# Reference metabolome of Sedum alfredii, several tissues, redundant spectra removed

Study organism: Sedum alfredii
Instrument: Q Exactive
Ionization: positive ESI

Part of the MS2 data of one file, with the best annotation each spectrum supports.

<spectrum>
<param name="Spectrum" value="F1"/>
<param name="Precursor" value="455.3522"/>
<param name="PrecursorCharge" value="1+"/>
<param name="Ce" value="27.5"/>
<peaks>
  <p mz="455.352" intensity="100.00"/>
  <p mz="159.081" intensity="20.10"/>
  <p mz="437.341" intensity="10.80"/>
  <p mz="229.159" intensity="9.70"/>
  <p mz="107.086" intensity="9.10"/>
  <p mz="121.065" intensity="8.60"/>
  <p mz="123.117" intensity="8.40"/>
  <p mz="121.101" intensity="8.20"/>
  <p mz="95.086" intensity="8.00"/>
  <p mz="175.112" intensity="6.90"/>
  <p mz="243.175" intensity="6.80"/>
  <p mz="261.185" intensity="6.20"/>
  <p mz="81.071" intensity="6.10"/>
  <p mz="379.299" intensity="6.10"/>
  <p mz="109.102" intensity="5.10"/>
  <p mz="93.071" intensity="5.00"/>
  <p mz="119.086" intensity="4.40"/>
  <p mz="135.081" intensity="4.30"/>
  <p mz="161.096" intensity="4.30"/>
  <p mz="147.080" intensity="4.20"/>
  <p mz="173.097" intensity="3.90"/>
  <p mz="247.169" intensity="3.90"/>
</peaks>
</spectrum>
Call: Ion formula C30H47O3+; adduct and structure open. (p = 0.99).
Peaks: m/z 455.352 C30H47O3+ (precursor) | m/z 261.185 C17H25O2+ | m/z 243.175 C17H23O+ | m/z 229.159 C16H21O+ | m/z 175.112 C12H15O+ | m/z 173.097 C12H13O+ | m/z 161.096 C11H13O+ | m/z 159.081 C11H11O+ | m/z 147.080 C10H11O+ | m/z 135.081 C9H11O+ | m/z 123.117 C9H15+ | m/z 121.101 C9H13+ | m/z 121.065 C8H9O+ | m/z 119.086 C9H11+ | m/z 109.102 C8H13+ | m/z 107.086 C8H11+ | m/z 95.086 C7H11+ | m/z 93.071 C7H9+ | m/z 81.071 C6H9+

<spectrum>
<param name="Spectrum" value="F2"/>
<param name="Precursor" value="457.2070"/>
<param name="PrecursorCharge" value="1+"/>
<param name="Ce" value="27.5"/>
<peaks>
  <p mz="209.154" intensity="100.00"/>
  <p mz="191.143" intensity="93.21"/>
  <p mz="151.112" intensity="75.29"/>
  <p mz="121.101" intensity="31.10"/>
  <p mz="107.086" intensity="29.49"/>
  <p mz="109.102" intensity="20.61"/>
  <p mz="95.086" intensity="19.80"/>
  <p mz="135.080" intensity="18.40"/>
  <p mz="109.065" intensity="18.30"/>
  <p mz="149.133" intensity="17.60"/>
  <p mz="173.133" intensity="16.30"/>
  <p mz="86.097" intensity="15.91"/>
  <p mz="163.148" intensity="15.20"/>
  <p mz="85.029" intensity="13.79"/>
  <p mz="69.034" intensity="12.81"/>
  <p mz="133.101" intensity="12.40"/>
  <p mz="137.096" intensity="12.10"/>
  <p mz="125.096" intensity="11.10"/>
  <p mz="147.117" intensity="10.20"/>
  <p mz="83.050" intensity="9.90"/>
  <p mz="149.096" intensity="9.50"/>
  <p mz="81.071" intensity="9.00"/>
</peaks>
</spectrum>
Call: C22H33O10+ fits the precursor and fragments; [M+H]+ of C22H32O10. Structure not assigned.
Peaks: m/z 209.154 C13H21O2+ | m/z 191.143 C13H19O+ | m/z 173.133 C13H17+ | m/z 163.148 C12H19+ | m/z 151.112 C10H15O+ | m/z 149.133 C11H17+ | m/z 149.096 C10H13O+ | m/z 147.117 C11H15+ | m/z 137.096 C9H13O+ | m/z 135.080 C9H11O+ | m/z 133.101 C10H13+ | m/z 125.096 C8H13O+ | m/z 121.101 C9H13+ | m/z 109.102 C8H13+ | m/z 109.065 C7H9O+ | m/z 107.086 C8H11+ | m/z 95.086 C7H11+ | m/z 85.029 C4H5O2+ | m/z 83.050 C5H7O+ | m/z 81.071 C6H9+ | m/z 69.034 C4H5O+

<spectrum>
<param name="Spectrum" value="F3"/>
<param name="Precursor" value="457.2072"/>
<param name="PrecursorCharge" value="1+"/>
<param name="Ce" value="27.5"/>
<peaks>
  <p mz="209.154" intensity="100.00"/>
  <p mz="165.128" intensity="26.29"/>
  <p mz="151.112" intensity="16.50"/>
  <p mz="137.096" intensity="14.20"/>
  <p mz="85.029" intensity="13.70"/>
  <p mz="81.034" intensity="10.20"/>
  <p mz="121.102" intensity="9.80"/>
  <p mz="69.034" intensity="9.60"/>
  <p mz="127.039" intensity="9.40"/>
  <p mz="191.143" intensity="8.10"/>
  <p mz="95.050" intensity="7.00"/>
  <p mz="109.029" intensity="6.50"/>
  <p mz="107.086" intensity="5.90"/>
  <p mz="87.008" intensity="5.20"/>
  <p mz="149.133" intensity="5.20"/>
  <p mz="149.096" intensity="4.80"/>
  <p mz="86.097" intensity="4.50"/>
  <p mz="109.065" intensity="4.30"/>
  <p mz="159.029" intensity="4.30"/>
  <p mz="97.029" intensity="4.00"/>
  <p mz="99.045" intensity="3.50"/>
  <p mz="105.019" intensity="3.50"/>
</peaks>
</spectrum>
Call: Ion formula C22H33O10+; adduct and structure open. Likely class: Fatty Acyls. (p = 0.99).
Peaks: m/z 209.154 C13H21O2+ | m/z 191.143 C13H19O+ | m/z 165.128 C11H17O+ | m/z 159.029 C6H7O5+ | m/z 151.112 C10H15O+ | m/z 149.133 C11H17+ | m/z 149.096 C10H13O+ | m/z 137.096 C9H13O+ | m/z 127.039 C6H7O3+ | m/z 121.102 C9H13+ | m/z 109.065 C7H9O+ | m/z 109.029 C6H5O2+ | m/z 107.086 C8H11+ | m/z 97.029 C5H5O2+ | m/z 95.050 C6H7O+ | m/z 87.008 C3H3O3+ | m/z 85.029 C4H5O2+ | m/z 81.034 C5H5O+ | m/z 69.034 C4H5O+
